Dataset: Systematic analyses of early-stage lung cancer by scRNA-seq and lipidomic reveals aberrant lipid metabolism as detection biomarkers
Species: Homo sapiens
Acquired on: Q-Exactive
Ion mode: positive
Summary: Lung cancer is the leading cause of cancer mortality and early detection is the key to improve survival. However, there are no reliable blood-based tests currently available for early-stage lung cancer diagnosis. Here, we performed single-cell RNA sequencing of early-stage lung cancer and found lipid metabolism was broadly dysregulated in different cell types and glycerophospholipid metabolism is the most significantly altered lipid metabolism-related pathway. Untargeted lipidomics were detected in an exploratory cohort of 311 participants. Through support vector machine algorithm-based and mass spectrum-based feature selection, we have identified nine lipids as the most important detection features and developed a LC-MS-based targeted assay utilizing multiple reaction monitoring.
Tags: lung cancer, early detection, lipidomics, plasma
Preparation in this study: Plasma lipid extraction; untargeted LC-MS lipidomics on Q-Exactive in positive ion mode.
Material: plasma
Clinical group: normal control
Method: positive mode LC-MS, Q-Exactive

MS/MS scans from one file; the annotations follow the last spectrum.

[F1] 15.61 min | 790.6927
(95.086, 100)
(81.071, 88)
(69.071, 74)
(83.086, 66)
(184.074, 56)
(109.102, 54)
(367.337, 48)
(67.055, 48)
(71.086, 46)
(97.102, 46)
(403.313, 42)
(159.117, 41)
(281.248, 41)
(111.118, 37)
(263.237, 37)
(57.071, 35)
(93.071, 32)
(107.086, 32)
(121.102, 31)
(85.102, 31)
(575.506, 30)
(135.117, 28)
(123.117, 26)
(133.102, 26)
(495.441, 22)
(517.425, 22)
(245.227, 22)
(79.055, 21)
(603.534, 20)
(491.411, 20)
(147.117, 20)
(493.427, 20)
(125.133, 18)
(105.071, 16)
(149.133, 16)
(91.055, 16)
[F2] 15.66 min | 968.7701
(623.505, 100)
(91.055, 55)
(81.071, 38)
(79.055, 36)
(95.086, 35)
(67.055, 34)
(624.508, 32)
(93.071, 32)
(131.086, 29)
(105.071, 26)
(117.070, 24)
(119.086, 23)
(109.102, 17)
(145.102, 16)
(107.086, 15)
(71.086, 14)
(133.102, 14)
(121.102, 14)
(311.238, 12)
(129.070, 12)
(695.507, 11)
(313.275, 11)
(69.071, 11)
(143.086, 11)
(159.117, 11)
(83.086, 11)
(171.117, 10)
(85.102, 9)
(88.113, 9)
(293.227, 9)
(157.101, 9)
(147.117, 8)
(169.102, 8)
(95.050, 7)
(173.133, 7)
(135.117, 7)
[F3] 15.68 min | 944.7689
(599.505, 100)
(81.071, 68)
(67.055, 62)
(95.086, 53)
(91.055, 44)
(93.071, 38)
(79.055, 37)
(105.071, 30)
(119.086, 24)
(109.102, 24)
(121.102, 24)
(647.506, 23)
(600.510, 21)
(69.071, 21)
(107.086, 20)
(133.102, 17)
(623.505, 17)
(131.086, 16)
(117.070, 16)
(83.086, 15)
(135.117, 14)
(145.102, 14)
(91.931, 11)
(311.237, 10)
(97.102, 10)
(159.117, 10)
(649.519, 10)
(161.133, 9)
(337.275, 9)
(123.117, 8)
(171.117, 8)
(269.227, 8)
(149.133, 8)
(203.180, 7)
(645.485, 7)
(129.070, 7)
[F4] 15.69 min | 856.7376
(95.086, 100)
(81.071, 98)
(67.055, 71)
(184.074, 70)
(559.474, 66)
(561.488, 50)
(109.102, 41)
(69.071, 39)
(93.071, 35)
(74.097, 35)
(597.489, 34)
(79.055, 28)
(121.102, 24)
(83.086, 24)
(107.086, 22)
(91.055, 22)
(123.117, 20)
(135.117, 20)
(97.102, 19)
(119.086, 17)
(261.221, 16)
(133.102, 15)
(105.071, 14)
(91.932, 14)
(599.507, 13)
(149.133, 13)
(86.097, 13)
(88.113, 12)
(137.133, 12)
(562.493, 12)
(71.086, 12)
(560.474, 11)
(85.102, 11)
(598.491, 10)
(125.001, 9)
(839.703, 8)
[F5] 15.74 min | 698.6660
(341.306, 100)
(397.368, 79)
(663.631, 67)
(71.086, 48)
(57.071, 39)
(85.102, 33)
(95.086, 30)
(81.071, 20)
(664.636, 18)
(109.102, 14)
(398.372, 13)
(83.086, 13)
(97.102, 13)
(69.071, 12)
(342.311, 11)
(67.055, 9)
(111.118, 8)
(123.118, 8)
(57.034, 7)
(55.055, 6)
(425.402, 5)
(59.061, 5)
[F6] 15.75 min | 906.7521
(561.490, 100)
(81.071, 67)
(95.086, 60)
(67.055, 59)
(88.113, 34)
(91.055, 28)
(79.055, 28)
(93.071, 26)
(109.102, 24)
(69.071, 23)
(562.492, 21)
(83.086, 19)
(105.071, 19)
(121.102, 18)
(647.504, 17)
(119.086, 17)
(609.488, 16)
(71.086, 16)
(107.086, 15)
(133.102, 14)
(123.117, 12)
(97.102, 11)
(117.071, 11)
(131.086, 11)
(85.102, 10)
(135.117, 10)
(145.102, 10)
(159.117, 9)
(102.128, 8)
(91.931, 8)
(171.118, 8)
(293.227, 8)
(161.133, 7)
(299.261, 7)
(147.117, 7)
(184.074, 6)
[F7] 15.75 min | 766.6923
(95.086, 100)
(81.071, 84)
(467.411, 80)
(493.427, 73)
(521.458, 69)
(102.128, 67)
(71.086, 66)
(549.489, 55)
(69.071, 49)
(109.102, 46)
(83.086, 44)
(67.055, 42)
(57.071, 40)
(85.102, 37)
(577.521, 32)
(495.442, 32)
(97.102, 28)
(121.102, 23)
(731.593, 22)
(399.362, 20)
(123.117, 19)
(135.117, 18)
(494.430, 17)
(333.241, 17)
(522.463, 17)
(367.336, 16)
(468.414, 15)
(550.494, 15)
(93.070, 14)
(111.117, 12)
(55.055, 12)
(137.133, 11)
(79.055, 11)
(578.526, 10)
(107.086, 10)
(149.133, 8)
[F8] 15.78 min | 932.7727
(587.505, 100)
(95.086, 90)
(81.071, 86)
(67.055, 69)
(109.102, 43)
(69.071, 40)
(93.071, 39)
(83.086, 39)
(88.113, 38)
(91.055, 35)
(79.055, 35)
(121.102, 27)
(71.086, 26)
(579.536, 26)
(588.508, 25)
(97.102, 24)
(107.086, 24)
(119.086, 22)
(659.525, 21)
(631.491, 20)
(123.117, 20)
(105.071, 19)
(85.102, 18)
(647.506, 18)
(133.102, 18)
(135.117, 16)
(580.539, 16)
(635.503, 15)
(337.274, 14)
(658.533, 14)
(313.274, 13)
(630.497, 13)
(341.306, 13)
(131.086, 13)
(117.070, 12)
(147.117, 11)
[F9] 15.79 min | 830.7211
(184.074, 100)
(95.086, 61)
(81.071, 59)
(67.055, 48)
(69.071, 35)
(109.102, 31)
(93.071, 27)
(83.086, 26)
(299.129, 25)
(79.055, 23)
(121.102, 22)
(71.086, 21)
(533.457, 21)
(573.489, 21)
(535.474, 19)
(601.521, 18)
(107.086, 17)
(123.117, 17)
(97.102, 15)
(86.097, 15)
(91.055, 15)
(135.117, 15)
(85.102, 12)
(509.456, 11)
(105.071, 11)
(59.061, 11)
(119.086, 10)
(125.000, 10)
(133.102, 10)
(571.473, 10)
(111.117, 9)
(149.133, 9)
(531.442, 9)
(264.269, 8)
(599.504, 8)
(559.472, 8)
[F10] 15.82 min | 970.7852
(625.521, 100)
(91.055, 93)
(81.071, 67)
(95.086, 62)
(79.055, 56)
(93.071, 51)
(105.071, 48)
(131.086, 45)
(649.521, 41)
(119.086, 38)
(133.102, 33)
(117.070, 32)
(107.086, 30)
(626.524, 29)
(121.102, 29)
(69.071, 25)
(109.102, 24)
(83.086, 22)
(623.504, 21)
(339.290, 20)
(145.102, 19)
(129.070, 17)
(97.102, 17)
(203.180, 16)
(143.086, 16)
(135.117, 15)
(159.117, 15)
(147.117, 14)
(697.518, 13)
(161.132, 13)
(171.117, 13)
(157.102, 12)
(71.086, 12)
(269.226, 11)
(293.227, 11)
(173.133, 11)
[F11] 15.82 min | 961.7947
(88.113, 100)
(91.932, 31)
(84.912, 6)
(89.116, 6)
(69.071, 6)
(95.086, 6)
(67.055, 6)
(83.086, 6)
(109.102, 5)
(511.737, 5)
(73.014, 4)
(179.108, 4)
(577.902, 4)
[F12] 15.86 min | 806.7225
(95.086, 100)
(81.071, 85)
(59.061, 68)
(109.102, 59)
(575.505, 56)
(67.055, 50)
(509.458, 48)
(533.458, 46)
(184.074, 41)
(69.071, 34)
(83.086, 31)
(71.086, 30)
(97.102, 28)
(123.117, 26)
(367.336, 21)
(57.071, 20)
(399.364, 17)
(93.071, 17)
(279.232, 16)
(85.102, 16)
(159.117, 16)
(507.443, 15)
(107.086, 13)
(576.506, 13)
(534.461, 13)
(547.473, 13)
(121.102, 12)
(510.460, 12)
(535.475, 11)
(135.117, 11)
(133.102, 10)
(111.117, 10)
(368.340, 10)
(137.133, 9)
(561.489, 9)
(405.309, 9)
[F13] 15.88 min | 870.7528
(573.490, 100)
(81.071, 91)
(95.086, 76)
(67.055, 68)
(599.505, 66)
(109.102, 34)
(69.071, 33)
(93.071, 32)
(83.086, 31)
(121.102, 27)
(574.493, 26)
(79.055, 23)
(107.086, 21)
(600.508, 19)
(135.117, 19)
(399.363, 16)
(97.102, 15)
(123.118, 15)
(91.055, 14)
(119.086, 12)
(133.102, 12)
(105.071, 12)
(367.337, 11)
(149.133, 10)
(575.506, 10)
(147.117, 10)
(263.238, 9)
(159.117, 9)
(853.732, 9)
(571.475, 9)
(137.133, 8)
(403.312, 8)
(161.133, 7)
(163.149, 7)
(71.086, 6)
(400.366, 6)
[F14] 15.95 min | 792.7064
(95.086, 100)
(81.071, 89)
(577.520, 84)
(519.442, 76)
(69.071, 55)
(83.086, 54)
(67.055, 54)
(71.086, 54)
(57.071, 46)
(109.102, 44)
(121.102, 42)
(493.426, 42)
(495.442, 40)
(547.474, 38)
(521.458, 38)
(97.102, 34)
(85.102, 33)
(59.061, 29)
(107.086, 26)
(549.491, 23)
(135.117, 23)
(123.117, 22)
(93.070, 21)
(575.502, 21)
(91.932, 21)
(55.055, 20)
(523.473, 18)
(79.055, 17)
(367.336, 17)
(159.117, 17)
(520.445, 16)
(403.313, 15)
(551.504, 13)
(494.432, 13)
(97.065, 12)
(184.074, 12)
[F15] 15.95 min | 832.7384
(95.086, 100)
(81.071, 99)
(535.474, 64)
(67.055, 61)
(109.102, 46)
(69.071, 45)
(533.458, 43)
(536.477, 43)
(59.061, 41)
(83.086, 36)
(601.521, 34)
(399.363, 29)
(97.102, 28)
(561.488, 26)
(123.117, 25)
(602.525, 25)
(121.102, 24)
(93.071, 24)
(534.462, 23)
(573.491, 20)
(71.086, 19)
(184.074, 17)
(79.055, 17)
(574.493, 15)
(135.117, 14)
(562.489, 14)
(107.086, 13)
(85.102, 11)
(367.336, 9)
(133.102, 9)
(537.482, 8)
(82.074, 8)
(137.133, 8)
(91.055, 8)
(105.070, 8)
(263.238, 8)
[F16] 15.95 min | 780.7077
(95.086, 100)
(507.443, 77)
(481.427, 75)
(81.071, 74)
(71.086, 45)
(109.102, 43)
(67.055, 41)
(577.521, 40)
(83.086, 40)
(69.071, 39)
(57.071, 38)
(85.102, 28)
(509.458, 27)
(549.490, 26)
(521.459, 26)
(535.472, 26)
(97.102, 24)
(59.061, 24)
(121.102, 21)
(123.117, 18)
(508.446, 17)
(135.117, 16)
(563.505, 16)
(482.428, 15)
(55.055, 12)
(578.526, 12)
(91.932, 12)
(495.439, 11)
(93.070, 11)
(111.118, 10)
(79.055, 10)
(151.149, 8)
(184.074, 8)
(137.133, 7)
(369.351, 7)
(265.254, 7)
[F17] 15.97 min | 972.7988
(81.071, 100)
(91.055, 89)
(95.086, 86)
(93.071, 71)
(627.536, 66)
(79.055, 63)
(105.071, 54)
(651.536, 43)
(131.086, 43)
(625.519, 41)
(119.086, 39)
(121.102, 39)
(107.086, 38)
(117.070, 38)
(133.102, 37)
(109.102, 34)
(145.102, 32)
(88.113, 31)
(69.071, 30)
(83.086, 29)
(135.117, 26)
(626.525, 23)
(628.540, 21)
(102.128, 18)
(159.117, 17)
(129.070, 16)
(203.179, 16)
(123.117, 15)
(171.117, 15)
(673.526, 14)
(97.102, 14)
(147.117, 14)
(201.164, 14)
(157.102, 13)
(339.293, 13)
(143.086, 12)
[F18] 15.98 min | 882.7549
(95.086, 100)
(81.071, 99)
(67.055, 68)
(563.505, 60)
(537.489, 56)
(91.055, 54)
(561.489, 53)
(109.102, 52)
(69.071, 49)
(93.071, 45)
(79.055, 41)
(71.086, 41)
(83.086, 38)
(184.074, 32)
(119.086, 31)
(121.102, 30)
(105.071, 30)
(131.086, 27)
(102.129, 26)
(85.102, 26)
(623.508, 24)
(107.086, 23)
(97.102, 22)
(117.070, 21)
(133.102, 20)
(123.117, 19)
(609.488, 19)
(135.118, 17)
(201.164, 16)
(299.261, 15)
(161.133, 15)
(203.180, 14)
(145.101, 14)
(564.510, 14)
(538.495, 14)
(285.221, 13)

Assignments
F1 (790.6927): Precursor ion composition C49H92NO6+; no structure assigned.
Peak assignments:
  603.534 C39H71O4+ (C10H21NO2 lost)
  575.506 C37H67O4+
  517.425 C33H57O4+
  495.441 C31H59O4+
  493.427 C31H57O4+
  491.411 C31H55O4+
  403.313 C25H41NO3+•
  367.337 C27H43+
  281.248 C18H33O2+
  263.237 C18H31O+
  245.227 C18H29+
  159.117 C12H15+
  149.133 C11H17+
  147.117 C11H15+
  135.117 C10H15+
  133.102 C10H13+
  125.133 C9H17+
  123.117 C9H15+
  121.102 C9H13+
  111.118 C8H15+
  109.102 C8H13+
  107.086 C8H11+
  105.071 C8H9+
  97.102 C7H13+
  95.086 C7H11+
  93.071 C7H9+
  91.055 C7H7+
  85.102 C6H13+
  83.086 C6H11+
  81.071 C6H9+
  79.055 C6H7+
  71.086 C5H11+
  69.071 C5H9+
  67.055 C5H7+
  57.071 C4H9+
F2 (968.7701): triacylglycerol; TG 60:12; C63H98O6; [M+NH4]+. Sum composition; the individual chains are not resolved.
Peak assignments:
  695.507 C47H67O4+
  623.505 C41H67O4+
  313.275 C19H37O3+
  311.238 C22H31O+
  293.227 C22H29+
  173.133 C13H17+
  171.117 C13H15+
  169.102 C13H13+
  159.117 C12H15+
  157.101 C12H13+
  147.117 C11H15+
  145.102 C11H13+
  143.086 C11H11+
  135.117 C10H15+
  133.102 C10H13+
  131.086 C10H11+
  129.070 C10H9+
  121.102 C9H13+
  119.086 C9H11+
  117.070 C9H9+
  109.102 C8H13+
  107.086 C8H11+
  105.071 C8H9+
  95.086 C7H11+
  95.050 C6H7O+
  93.071 C7H9+
  91.055 C7H7+
  88.113 C5H14N+
  85.102 C6H13+
  83.086 C6H11+
  81.071 C6H9+
  79.055 C6H7+
  71.086 C5H11+
  69.071 C5H9+
  67.055 C5H7+
F3 (944.7689): triacylglycerol; TG 58:10; C61H98O6; [M+NH4]+.
Peak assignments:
  649.519 C43H69O4+
  647.506 C43H67O4+
  623.505 C41H67O4+
  599.505 C39H67O4+
  337.275 C21H37O3+
  311.237 C22H31O+
  269.227 C20H29+
  203.180 C15H23+
  171.117 C13H15+
  161.133 C12H17+
  159.117 C12H15+
  149.133 C11H17+
  145.102 C11H13+
  135.117 C10H15+
  133.102 C10H13+
  131.086 C10H11+
  129.070 C10H9+
  123.117 C9H15+
  121.102 C9H13+
  119.086 C9H11+
  117.070 C9H9+
  109.102 C8H13+
  107.086 C8H11+
  105.071 C8H9+
  97.102 C7H13+
  95.086 C7H11+
  93.071 C7H9+
  91.055 C7H7+
  83.086 C6H11+
  81.071 C6H9+
  79.055 C6H7+
  69.071 C5H9+
  67.055 C5H7+
F4 (856.7376): Level 4: C54H98NO6+.
Peak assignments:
  599.507 C39H67O4+
  597.489 C39H65O4+
  561.488 C36H65O4+
  560.474 C35H62NO4+
  559.474 C36H63O4+
  261.221 C18H29O+
  149.133 C11H17+
  137.133 C10H17+
  135.117 C10H15+
  133.102 C10H13+
  123.117 C9H15+
  121.102 C9H13+
  119.086 C9H11+
  109.102 C8H13+
  107.086 C8H11+
  105.071 C8H9+
  97.102 C7H13+
  95.086 C7H11+
  93.071 C7H9+
  91.055 C7H7+
  88.113 C5H14N+
  86.097 C5H12N+
  85.102 C6H13+
  83.086 C6H11+
  81.071 C6H9+
  79.055 C6H7+
  74.097 C4H12N+
  71.086 C5H11+
  69.071 C5H9+
  67.055 C5H7+
F5 (698.6660): Head-group and chain ions give diacylglycerol: DG 18:0_22:0, C43H84O5, [M+NH4]+.
Peak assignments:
  663.631 C43H83O4+ (H2O + NH3 lost)
  425.402 C27H53O3+
  397.368 C25H49O3+
  341.306 C21H41O3+
  123.118 C9H15+
  111.118 C8H15+
  109.102 C8H13+
  97.102 C7H13+
  95.086 C7H11+
  85.102 C6H13+
  83.086 C6H11+
  81.071 C6H9+
  71.086 C5H11+
  69.071 C5H9+
  67.055 C5H7+
  57.071 C4H9+
  57.034 C3H5O+
  55.055 C4H7+
F6 (906.7521): The ion is C58H100NO6+. Class: Glycerolipids.
Peak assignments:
  647.504 C43H67O4+
  609.488 C40H65O4+
  561.490 C36H65O4+
  299.261 C18H35O3+
  293.227 C22H29+
  171.118 C13H15+
  161.133 C12H17+
  159.117 C12H15+
  147.117 C11H15+
  145.102 C11H13+
  135.117 C10H15+
  133.102 C10H13+
  131.086 C10H11+
  123.117 C9H15+
  121.102 C9H13+
  119.086 C9H11+
  117.071 C9H9+
  109.102 C8H13+
  107.086 C8H11+
  105.071 C8H9+
  97.102 C7H13+
  95.086 C7H11+
  93.071 C7H9+
  91.055 C7H7+
  85.102 C6H13+
  83.086 C6H11+
  81.071 C6H9+
  79.055 C6H7+
  71.086 C5H11+
  69.071 C5H9+
  67.055 C5H7+
F7 (766.6923): The ion is C47H92NO6+. Class: Glycerolipids.
Peak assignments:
  577.521 C37H69O4+ (C10H23NO2 lost)
  549.489 C35H65O4+
  521.458 C33H61O4+
  495.442 C31H59O4+
  493.427 C31H57O4+
  467.411 C29H55O4+
  399.362 C28H47O+
  367.336 C27H43+
  149.133 C11H17+
  137.133 C10H17+
  135.117 C10H15+
  123.117 C9H15+
  121.102 C9H13+
  111.117 C8H15+
  109.102 C8H13+
  107.086 C8H11+
  97.102 C7H13+
  95.086 C7H11+
  93.070 C7H9+
  85.102 C6H13+
  83.086 C6H11+
  81.071 C6H9+
  79.055 C6H7+
  71.086 C5H11+
  69.071 C5H9+
  67.055 C5H7+
  57.071 C4H9+
  55.055 C4H7+
F8 (932.7727): The ion is C60H102NO6+. Class: Glycerolipids.
Peak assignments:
  659.525 C41H71O6+
  658.533 C45H70O3+•
  647.506 C43H67O4+
  635.503 C42H67O4+
  630.497 C42H64NO3+
  587.505 C38H67O4+
  579.536 C37H71O4+
  341.306 C21H41O3+
  337.274 C21H37O3+
  313.274 C19H37O3+
  147.117 C11H15+
  135.117 C10H15+
  133.102 C10H13+
  131.086 C10H11+
  123.117 C9H15+
  121.102 C9H13+
  119.086 C9H11+
  117.070 C9H9+
  109.102 C8H13+
  107.086 C8H11+
  105.071 C8H9+
  97.102 C7H13+
  95.086 C7H11+
  93.071 C7H9+
  91.055 C7H7+
  85.102 C6H13+
  83.086 C6H11+
  81.071 C6H9+
  79.055 C6H7+
  71.086 C5H11+
  69.071 C5H9+
  67.055 C5H7+
F9 (830.7211): Formula only (level 4): ion C52H96NO6+; adduct uncertain.
Peak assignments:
  601.521 C39H69O4+
  599.504 C39H67O4+
  573.489 C37H65O4+
  571.473 C37H63O4+
  559.472 C36H63O4+
  535.474 C34H63O4+
  533.457 C34H61O4+
  531.442 C34H59O4+
  509.456 C32H61O4+
  299.129 C18H19O4+
  264.269 C18H34N+
  149.133 C11H17+
  135.117 C10H15+
  133.102 C10H13+
  123.117 C9H15+
  121.102 C9H13+
  119.086 C9H11+
  111.117 C8H15+
  109.102 C8H13+
  107.086 C8H11+
  105.071 C8H9+
  97.102 C7H13+
  95.086 C7H11+
  93.071 C7H9+
  91.055 C7H7+
  86.097 C5H12N+
  85.102 C6H13+
  83.086 C6H11+
  81.071 C6H9+
  79.055 C6H7+
  71.086 C5H11+
  69.071 C5H9+
  67.055 C5H7+
F10 (970.7852): Lipid: TG 60:11 (C63H100O6, [M+NH4]+).
Peak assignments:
  697.518 C47H69O4+
  649.521 C43H69O4+
  625.521 C41H69O4+
  623.504 C41H67O4+
  339.290 C21H39O3+
  293.227 C22H29+
  269.226 C20H29+
  203.180 C15H23+
  173.133 C13H17+
  171.117 C13H15+
  161.132 C12H17+
  159.117 C12H15+
  157.102 C12H13+
  147.117 C11H15+
  145.102 C11H13+
  143.086 C11H11+
  135.117 C10H15+
  133.102 C10H13+
  131.086 C10H11+
  129.070 C10H9+
  121.102 C9H13+
  119.086 C9H11+
  117.070 C9H9+
  109.102 C8H13+
  107.086 C8H11+
  105.071 C8H9+
  97.102 C7H13+
  95.086 C7H11+
  93.071 C7H9+
  91.055 C7H7+
  83.086 C6H11+
  81.071 C6H9+
  79.055 C6H7+
  71.086 C5H11+
  69.071 C5H9+
F11 (961.7947): The ion is C61H105N2O6+. This ion alone may not settle the call.
Peak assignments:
  179.108 C11H15O2+
  109.102 C8H13+
  95.086 C7H11+
  88.113 C5H14N+
  83.086 C6H11+
  69.071 C5H9+
  67.055 C5H7+
F12 (806.7225): triacylglycerol; TG 47:2; C50H92O6; [M+NH4]+.
Peak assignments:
  575.505 C37H67O4+
  561.489 C36H65O4+
  547.473 C35H63O4+
  535.475 C34H63O4+
  533.458 C34H61O4+
  509.458 C32H61O4+
  507.443 C32H59O4+
  399.364 C28H47O+
  367.336 C27H43+
  279.232 C18H31O2+
  159.117 C12H15+
  137.133 C10H17+
  135.117 C10H15+
  133.102 C10H13+
  123.117 C9H15+
  121.102 C9H13+
  111.117 C8H15+
  109.102 C8H13+
  107.086 C8H11+
  97.102 C7H13+
  95.086 C7H11+
  93.071 C7H9+
  85.102 C6H13+
  83.086 C6H11+
  81.071 C6H9+
  71.086 C5H11+
  69.071 C5H9+
  67.055 C5H7+
  57.071 C4H9+
F13 (870.7528): Level 3: TG 52:5 | C55H96O6 | [M+NH4]+.
Peak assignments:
  853.732 C55H97O6+ (NH3 lost)
  599.505 C39H67O4+
  575.506 C37H67O4+
  573.490 C37H65O4+
  571.475 C37H63O4+
  399.363 C28H47O+
  367.337 C27H43+
  263.238 C18H31O+
  163.149 C12H19+
  161.133 C12H17+
  159.117 C12H15+
  149.133 C11H17+
  147.117 C11H15+
  137.133 C10H17+
  135.117 C10H15+
  133.102 C10H13+
  123.118 C9H15+
  121.102 C9H13+
  119.086 C9H11+
  109.102 C8H13+
  107.086 C8H11+
  105.071 C8H9+
  97.102 C7H13+
  95.086 C7H11+
  93.071 C7H9+
  91.055 C7H7+
  83.086 C6H11+
  81.071 C6H9+
  79.055 C6H7+
  71.086 C5H11+
  69.071 C5H9+
  67.055 C5H7+
F14 (792.7064): Level 3: TG 46:2 | C49H90O6 | [M+NH4]+. Only the total of carbons and double bonds is known.
Peak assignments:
  577.520 C37H69O4+
  551.504 C35H67O4+
  549.491 C35H65O4+
  547.474 C35H63O4+
  523.473 C33H63O4+
  521.458 C33H61O4+
  519.442 C33H59O4+
  495.442 C31H59O4+
  493.426 C31H57O4+
  403.313 C25H41NO3+•
  367.336 C27H43+
  159.117 C12H15+
  135.117 C10H15+
  123.117 C9H15+
  121.102 C9H13+
  109.102 C8H13+
  107.086 C8H11+
  97.102 C7H13+
  97.065 C6H9O+
  95.086 C7H11+
  93.070 C7H9+
  85.102 C6H13+
  83.086 C6H11+
  81.071 C6H9+
  79.055 C6H7+
  71.086 C5H11+
  69.071 C5H9+
  67.055 C5H7+
  57.071 C4H9+
  55.055 C4H7+
F15 (832.7384): Lipid: TG 49:3 (C52H94O6, [M+NH4]+). Only the total of carbons and double bonds is known.
Peak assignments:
  601.521 C39H69O4+
  573.491 C37H65O4+
  562.489 C35H64NO4+
  561.488 C36H65O4+
  535.474 C34H63O4+
  533.458 C34H61O4+
  399.363 C28H47O+
  367.336 C27H43+
  263.238 C18H31O+
  137.133 C10H17+
  135.117 C10H15+
  133.102 C10H13+
  123.117 C9H15+
  121.102 C9H13+
  109.102 C8H13+
  107.086 C8H11+
  105.070 C8H9+
  97.102 C7H13+
  95.086 C7H11+
  93.071 C7H9+
  91.055 C7H7+
  85.102 C6H13+
  83.086 C6H11+
  81.071 C6H9+
  79.055 C6H7+
  71.086 C5H11+
  69.071 C5H9+
  67.055 C5H7+
F16 (780.7077): [M+NH4]+ of TG 45:1, C48H90O6 (rule-based lipid annotation).
Peak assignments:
  577.521 C37H69O4+
  563.505 C36H67O4+
  549.490 C35H65O4+
  535.472 C34H63O4+
  521.459 C33H61O4+
  509.458 C32H61O4+
  507.443 C32H59O4+
  481.427 C30H57O4+
  369.351 C27H45+
  265.254 C18H33O+
  151.149 C11H19+
  137.133 C10H17+
  135.117 C10H15+
  123.117 C9H15+
  121.102 C9H13+
  111.118 C8H15+
  109.102 C8H13+
  97.102 C7H13+
  95.086 C7H11+
  93.070 C7H9+
  85.102 C6H13+
  83.086 C6H11+
  81.071 C6H9+
  79.055 C6H7+
  71.086 C5H11+
  69.071 C5H9+
  67.055 C5H7+
  57.071 C4H9+
  55.055 C4H7+
F17 (972.7988): The ion is C63H106NO6+. Class: Glycerolipids.
Peak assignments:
  673.526 C45H69O4+
  651.536 C43H71O4+
  627.536 C41H71O4+
  625.519 C41H69O4+
  339.293 C21H39O3+
  203.179 C15H23+
  201.164 C15H21+
  171.117 C13H15+
  159.117 C12H15+
  157.102 C12H13+
  147.117 C11H15+
  145.102 C11H13+
  143.086 C11H11+
  135.117 C10H15+
  133.102 C10H13+
  131.086 C10H11+
  129.070 C10H9+
  123.117 C9H15+
  121.102 C9H13+
  119.086 C9H11+
  117.070 C9H9+
  109.102 C8H13+
  107.086 C8H11+
  105.071 C8H9+
  97.102 C7H13+
  95.086 C7H11+
  93.071 C7H9+
  91.055 C7H7+
  83.086 C6H11+
  81.071 C6H9+
  79.055 C6H7+
  69.071 C5H9+
F18 (882.7549): Formula only (level 4): ion C56H100NO6+; adduct uncertain.
Peak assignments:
  623.508 C41H67O4+
  609.488 C40H65O4+
  563.505 C36H67O4+
  561.489 C36H65O4+
  537.489 C34H65O4+
  299.261 C18H35O3+
  203.180 C15H23+
  201.164 C15H21+
  161.133 C12H17+
  145.101 C11H13+
  135.118 C10H15+
  133.102 C10H13+
  131.086 C10H11+
  123.117 C9H15+
  121.102 C9H13+
  119.086 C9H11+
  117.070 C9H9+
  109.102 C8H13+
  107.086 C8H11+
  105.071 C8H9+
  102.129 C6H16N+
  97.102 C7H13+
  95.086 C7H11+
  93.071 C7H9+
  91.055 C7H7+
  85.102 C6H13+
  83.086 C6H11+
  81.071 C6H9+
  79.055 C6H7+
  71.086 C5H11+
  69.071 C5H9+
  67.055 C5H7+
